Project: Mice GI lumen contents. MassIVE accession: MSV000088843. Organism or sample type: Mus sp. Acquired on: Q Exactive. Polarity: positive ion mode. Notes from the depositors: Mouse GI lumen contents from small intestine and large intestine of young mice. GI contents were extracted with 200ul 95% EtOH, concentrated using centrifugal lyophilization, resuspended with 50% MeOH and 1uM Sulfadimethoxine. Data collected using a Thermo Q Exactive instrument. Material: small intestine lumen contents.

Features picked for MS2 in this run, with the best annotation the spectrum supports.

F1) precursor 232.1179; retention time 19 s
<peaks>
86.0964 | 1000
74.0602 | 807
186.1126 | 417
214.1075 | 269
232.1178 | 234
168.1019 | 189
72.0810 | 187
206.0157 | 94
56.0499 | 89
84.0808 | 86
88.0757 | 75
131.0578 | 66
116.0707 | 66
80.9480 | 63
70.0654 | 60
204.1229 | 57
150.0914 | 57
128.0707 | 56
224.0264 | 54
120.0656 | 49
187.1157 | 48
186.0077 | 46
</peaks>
Composition C10H18NO5+; not identified further.

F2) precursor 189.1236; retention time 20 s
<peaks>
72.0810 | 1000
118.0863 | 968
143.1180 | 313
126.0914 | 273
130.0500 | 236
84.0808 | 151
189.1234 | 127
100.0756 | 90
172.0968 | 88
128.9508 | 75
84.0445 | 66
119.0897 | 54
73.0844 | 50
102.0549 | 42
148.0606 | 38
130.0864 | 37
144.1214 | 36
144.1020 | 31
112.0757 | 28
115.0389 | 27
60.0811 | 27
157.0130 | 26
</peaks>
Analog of Gly-Val (CC(C)C(NC(=O)CN)C(=O)O); mass difference +14.0157, +CH2. Formula C8H16N2O3, [M+H]+. The link is tentative.

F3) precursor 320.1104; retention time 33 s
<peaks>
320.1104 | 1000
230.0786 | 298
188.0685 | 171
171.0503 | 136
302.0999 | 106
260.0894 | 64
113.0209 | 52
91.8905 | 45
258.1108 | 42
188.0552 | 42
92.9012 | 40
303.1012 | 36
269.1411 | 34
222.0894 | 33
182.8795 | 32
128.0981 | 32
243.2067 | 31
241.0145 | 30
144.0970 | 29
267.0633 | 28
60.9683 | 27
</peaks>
Fragments: 230.0786 C11H13NNaO3+, 188.0685 C9H11NNaO2+. Composition C14H19NNaO6+; not identified further.

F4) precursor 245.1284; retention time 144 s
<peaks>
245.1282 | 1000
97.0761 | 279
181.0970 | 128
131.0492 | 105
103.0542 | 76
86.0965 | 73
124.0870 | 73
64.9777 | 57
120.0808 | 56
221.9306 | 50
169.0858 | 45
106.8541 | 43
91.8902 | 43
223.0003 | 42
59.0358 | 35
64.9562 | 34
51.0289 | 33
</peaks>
Peaks explained: 181.0970 C9H13N2O2+, 131.0492 C9H7O+, 120.0808 C8H10N+, 103.0542 C8H7+, 97.0761 C5H9N2+, 86.0965 C5H12N+. Composition C14H17N2O2+; not identified further.

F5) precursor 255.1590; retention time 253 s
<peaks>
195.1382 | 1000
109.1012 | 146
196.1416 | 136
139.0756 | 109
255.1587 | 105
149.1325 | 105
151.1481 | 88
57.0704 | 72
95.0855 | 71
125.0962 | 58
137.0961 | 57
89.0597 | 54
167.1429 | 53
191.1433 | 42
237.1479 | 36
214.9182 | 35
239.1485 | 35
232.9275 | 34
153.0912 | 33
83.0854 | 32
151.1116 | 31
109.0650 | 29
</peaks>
Peaks explained: 195.1382 C12H19O2+, 151.1481 C11H19+, 149.1325 C11H17+, 139.0756 C8H11O2+, 109.1012 C8H13+, 57.0704 C4H9+. Composition C14H23O4+; not identified further.

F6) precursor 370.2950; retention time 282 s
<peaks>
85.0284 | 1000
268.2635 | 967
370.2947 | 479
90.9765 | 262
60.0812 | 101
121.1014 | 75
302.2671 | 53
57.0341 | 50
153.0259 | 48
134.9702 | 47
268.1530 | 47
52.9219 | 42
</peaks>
Composition C21H40NO4+; not identified further. Class: Fatty Acyls.

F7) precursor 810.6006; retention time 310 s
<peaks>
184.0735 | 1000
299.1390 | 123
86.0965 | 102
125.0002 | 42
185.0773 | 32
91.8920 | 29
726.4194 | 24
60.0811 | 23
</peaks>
Assigned ions: 184.0735 C5H15NO4P+, 125.0002 C2H6O4P+, 86.0965 C5H12N+. [M+H]+ of PC 38:4, C46H84NO8P (rule-based lipid annotation).

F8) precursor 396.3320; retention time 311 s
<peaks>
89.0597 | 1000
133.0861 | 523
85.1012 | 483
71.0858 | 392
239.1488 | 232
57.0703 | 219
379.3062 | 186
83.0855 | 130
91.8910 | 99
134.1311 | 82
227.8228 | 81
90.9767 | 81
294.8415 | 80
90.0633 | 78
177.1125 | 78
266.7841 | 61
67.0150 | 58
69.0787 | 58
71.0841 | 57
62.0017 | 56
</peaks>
C20H46NO6+; most likely C20H42O6 as [M+NH4]+. No structure assigned. Class: Organooxygen compounds.
Possible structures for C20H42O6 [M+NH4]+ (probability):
  2-[2-[2-[2-(2-decoxyethoxy)ethoxy]ethoxy]ethoxy]ethanol, CCCCCCCCCCOCCOCCOCCOCCOCCO 0.52
  CCCCC(C)CCCCOCCOCCOCCOCCOCCO 0.06
  CCCCCCC(C)CCOCCOCCOCCOCCOCCO 0.05
  CC(C)CCCCCCCOCCOCCOCCOCCOCCO 0.04
  CCCCCC(C)CCCOCCOCCOCCOCCOCCO 0.04
  none of these 0.29

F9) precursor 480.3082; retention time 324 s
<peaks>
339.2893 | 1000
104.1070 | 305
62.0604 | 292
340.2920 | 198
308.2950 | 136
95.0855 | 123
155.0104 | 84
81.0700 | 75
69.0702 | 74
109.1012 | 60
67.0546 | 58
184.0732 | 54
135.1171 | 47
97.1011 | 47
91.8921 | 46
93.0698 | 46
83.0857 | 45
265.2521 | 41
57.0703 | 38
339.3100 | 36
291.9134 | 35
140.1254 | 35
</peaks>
Assigned ions: 339.2893 C21H39O3+, 308.2950 C20H38NO+, 104.1070 C5H14NO+, 62.0604 C2H8NO+. Composition C23H47NO7P+; not identified further.

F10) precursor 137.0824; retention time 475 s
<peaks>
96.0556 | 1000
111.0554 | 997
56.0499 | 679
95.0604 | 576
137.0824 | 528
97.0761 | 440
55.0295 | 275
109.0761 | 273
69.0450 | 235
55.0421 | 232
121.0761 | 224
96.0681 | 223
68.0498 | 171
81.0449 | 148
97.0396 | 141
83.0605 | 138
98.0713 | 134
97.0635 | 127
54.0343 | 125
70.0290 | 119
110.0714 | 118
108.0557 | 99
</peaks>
Composition C6H9N4+; not identified further.

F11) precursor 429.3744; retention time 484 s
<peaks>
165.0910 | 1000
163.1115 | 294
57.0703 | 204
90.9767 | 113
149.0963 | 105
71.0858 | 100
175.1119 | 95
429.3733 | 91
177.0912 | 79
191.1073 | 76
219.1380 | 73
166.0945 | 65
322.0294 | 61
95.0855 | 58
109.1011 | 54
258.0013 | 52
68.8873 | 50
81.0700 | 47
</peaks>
Composition C29H49O2+; not identified further.
Possible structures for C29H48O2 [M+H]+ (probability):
  Cc1c(C)c2c(c(C)c1O)CCC(C)(C=CCC(C)CCCC(C)CCCC(C)C)O2 0.26
  none of these 0.74

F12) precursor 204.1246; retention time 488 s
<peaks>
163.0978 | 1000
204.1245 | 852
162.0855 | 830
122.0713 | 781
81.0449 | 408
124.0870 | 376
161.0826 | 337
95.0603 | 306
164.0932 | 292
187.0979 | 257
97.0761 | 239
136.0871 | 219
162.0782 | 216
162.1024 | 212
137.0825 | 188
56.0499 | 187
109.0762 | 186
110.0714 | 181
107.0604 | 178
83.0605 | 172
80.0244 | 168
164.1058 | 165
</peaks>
Composition C10H14N5+; not identified further.

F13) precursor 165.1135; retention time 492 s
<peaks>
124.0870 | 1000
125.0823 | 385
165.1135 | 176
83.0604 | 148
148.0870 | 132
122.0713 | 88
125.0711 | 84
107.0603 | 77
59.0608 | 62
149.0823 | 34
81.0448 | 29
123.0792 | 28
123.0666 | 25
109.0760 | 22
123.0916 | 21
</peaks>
Main product ions: 125.0823 C5H9N4+, 124.0870 C6H10N3+, 83.0604 C4H7N2+. Composition C8H13N4+; not identified further.
